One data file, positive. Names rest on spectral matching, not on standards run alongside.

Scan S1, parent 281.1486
120.0804 [31]
147.0912 [58] [C9H11N2+]
161.1069 [83] [C10H13N2+]
165.1019 [39]
175.0862 [65] [C10H11N2O+]
189.1019 [58] [C11H13N2O+]
193.0965 [23]
207.1124 [112] [C11H15N2O2+]
217.0968 [215] [C12H13N2O2+]
221.1284 [36]
235.1072 [1000] [C12H15N2O3+]
235.1450 [39]
263.1382 [833] [C14H19N2O3+]
281.1487 [553] [precursor]
ID: Likely formula C14H20N2O4 ([M+H]+, ion C14H21N2O4+). Eluted at 3.1 min.

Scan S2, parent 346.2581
81.0698 [406] [C6H9+]
93.0697 [249] [C7H9+]
95.0853 [258] [C7H11+]
97.1010 [200] [C7H13+]
107.0853 [376] [C8H11+]
109.1009 [597] [C8H13+]
119.0853 [205] [C9H11+]
125.0958 [226] [C8H13O+]
133.1008 [253] [C10H13+]
149.1322 [225] [C11H17+]
155.1063 [382] [C9H15O2+]
173.1170 [1000] [C9H17O3+]
195.1375 [308]
275.1997 [613] [C18H27O2+]
ID: Likely formula C18H32O5 ([M+NH4]+, ion C18H36NO5+). Eluted at 3.3 min.

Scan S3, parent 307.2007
86.0963 [672] [C5H12N+]
120.0805 [1000] [C8H10N+]
135.0801 [26]
177.0907 [32]
194.1171 [807] [C11H16NO2+]
233.1644 [21]
ID: Likely formula C17H26N2O3 ([M+H]+, ion C17H27N2O3+). Eluted at 2.9 min.
Candidates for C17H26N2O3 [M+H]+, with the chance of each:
  0.07 CCOC(=O)C(Cc1ccccc1)NC(=O)C(N)CC(C)C
  0.06 CCOC(=O)C(Cc1ccccc1)NC(=O)C(N)C(C)CC (in silico)
  0.87 other

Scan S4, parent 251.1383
105.0696 [73] [C8H9+]
118.0649 [581] [C8H8N+]
119.0852 [70] [C9H11+]
130.0647 [82] [C9H8N+]
132.0805 [104] [C9H10N+]
137.0957 [475] [C9H13O+]
144.0806 [61] [C10H10N+]
147.0798 [65] [C10H11O+]
160.0754 [1000] [C10H10NO+]
170.0596 [172] [C11H8NO+]
174.0910 [212] [C11H12NO+]
181.0085 [63]
216.1014 [696] [C13H14NO2+]
234.1118 [383] [C13H16NO3+]
ID: Likely formula C13H15NO3 ([M+NH4]+, ion C13H19N2O3+). Class: Indoles and derivatives. Eluted at 3.3 min.
Candidates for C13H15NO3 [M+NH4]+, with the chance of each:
  0.21 ethyl 2-hydroxy-3-(1H-indol-3-yl)propanoate, CCOC(=O)C(O)Cc1c[nH]c2ccccc12 (in silico)
  0.03 ethyl 2-hydroxy-2-(1H-indol-3-yl)propanoate, CCOC(=O)C(C)(O)c1c[nH]c2ccccc12
  0.76 other

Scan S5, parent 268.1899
95.0853 [289] [C7H11+]
107.0853 [361] [C8H11+]
109.1009 [328] [C8H13+]
121.1008 [270] [C9H13+]
125.0957 [250] [C8H13O+]
133.1009 [1000] [C10H13+]
145.1008 [328] [C11H13+]
153.0907 [491] [C9H13O2+]
159.0805 [241]
173.0960 [300] [C12H13O+]
177.0907 [216]
187.1478 [633] [C14H19+]
215.1427 [660] [C15H19O+]
233.1532 [952] [C15H21O2+]
ID: Likely formula C15H22O3 ([M+NH4]+, ion C15H26NO3+). Eluted at 3.1 min.

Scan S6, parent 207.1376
95.0852 [194] [C7H11+]
105.0699 [156] [C8H9+]
107.0852 [267] [C8H11+]
119.0853 [307] [C9H11+]
123.0801 [683] [C8H11O+]
133.1010 [405] [C10H13+]
137.0959 [458] [C9H13O+]
147.1167 [374] [C11H15+]
149.0958 [627] [C10H13O+]
161.1324 [342] [C12H17+]
171.1169 [155] [C13H15+]
174.1036 [487] [C12H14O+•]
189.1269 [1000] [C13H17O+]
207.1376 [161] [precursor]
ID: Composition C13H19O2+; not identified further. Eluted at 2.9 min.
Candidates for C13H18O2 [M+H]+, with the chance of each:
  0.07 4-Oxo-b-ionone, CC(=O)C=CC1=C(C)C(=O)CCC1(C)C
  0.05 3,5,5-trimethyl-4-[(E)-3-oxobut-1-enyl]cyclohex-2-en-1-one, CC(=O)C=CC1C(C)=CC(=O)CC1(C)C
  0.05 CC1=CCC2(O1)C(C)=CC(=O)CC2(C)C
  0.83 other

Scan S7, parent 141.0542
81.0698 [22]
85.0647 [97] [C5H9O+]
95.0490 [1000] [C6H7O+]
95.0856 [37]
97.0648 [26]
113.0595 [431] [C6H9O2+]
123.0439 [21]
141.0545 [232] [precursor]
ID: Composition C7H9O3+; not identified further. Eluted at 3.0 min.

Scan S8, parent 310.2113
83.0603 [21] [C4H7N2+]
95.0602 [34] [C5H7N2+]
110.0711 [1000] [C5H8N3+]
156.0765 [705] [C6H10N3O2+]
264.2062 [68] [C15H26N3O+]
292.2011 [27] [C16H26N3O2+]
310.2113 [232] [precursor]
ID: Neutral formula C16H27N3O3 ([M+H]+); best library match C10:0 N-Acyl Histidine, SMILES c1(CC(NC(=O)CCCCCCCCC)C(=O)O)c[nH]cn1. Ambiguous: His-C10:0 (CCCCCCCCCC(=O)NC(Cc1ncc[nH]1)C(=O)O) fits too. Eluted at 3.2 min.

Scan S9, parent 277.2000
81.0699 [673] [C6H9+]
83.0491 [348] [C5H7O+]
93.0697 [509] [C7H9+]
95.0853 [384] [C7H11+]
97.0646 [500] [C6H9O+]
107.0853 [417] [C8H11+]
135.1165 [368] [C10H15+]
147.1164 [287] [C11H15+]
149.1323 [690] [C11H17+]
159.1165 [392] [C12H15+]
167.1428 [610] [C11H19O+]
177.1270 [391] [C12H17O+]
195.1375 [1000] [C12H19O2+]
241.1794 [438] [C14H25O3+]
ID: Likely formula C14H28O5 ([M+H]+, ion C14H29O5+). Eluted at 3.0 min.
Candidates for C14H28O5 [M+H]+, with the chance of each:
  0.13 CCOC(=O)CCCCCCCCC(O)C(O)CO (in silico)
  0.87 other

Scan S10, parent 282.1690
109.0281 [113] [C6H5O2+]
121.0645 [221] [C8H9O+]
135.0804 [280] [C9H11O+]
149.0958 [116] [C10H13O+]
159.1165 [117] [C12H15+]
163.0750 [210] [C10H11O2+]
173.0964 [157] [C12H13O+]
173.1321 [330] [C13H17+]
187.1115 [747] [C13H15O+]
191.0698 [116]
201.1270 [742] [C14H17O+]
205.1219 [251] [C13H17O2+]
229.1219 [797] [C15H17O2+]
247.1323 [1000] [C15H19O3+]
ID: Likely formula C15H20O4 ([M+NH4]+, ion C15H24NO4+). Eluted at 2.9 min.
Candidates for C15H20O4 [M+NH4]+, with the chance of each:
  0.04 CC1=CC(=O)OC(C23OC2(C)CC(=O)CC3(C)C)C1
  0.03 CC(C=CC1C(CO)=CC(=O)CC1(C)C)=CC(=O)O
  0.03 CC(C=CC1(O)C(C)=CC(=O)C(C)C1C)=CC(=O)O
  0.90 other

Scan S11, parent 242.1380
93.0698 [49] [C7H9+]
107.0853 [792] [C8H11+]
109.1007 [40] [C8H13+]
119.0853 [929] [C9H11+]
133.1008 [1000] [C10H13+]
137.0958 [208] [C9H13O+]
145.1009 [80] [C11H13+]
161.0958 [803] [C11H13O+]
163.1114 [834] [C11H15O+]
165.0908 [436] [C10H13O2+]
179.1065 [50] [C11H15O2+]
189.0905 [40] [C12H13O2+]
207.1014 [178] [C12H15O3+]
225.1118 [653] [C12H17O4+]
ID: Composition C12H20NO4+; not identified further. Eluted at 3.1 min.

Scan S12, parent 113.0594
85.0647 [52] [C5H9O+]
95.0124 [24]
95.0490 [1000] [C6H7O+]
96.0805 [120]
113.0595 [121] [precursor]
ID: Likely formula C6H8O2 ([M+H]+, ion C6H9O2+). Eluted at 3.2 min.
Candidates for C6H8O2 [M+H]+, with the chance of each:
  0.19 1,2-Cyclohexanedione, O=C1CCCCC1=O
  0.07 3-Methyl-1,2-cyclopentanedione, CC1CCC(=O)C1=O
  0.04 2,5-Dimethylfuran-3(2H)-one, CC1=CC(=O)C(C)O1
  0.70 other

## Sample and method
Mass spectrometer: Q Exactive
Preparation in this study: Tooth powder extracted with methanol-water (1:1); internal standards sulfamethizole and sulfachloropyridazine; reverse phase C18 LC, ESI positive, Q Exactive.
Material: wine stain extract
Extract: methanol-water (1:1)
Method: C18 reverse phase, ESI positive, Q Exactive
Run type: standard
Data set: phase2 1000 teeth
Tags: Teeth, Stains
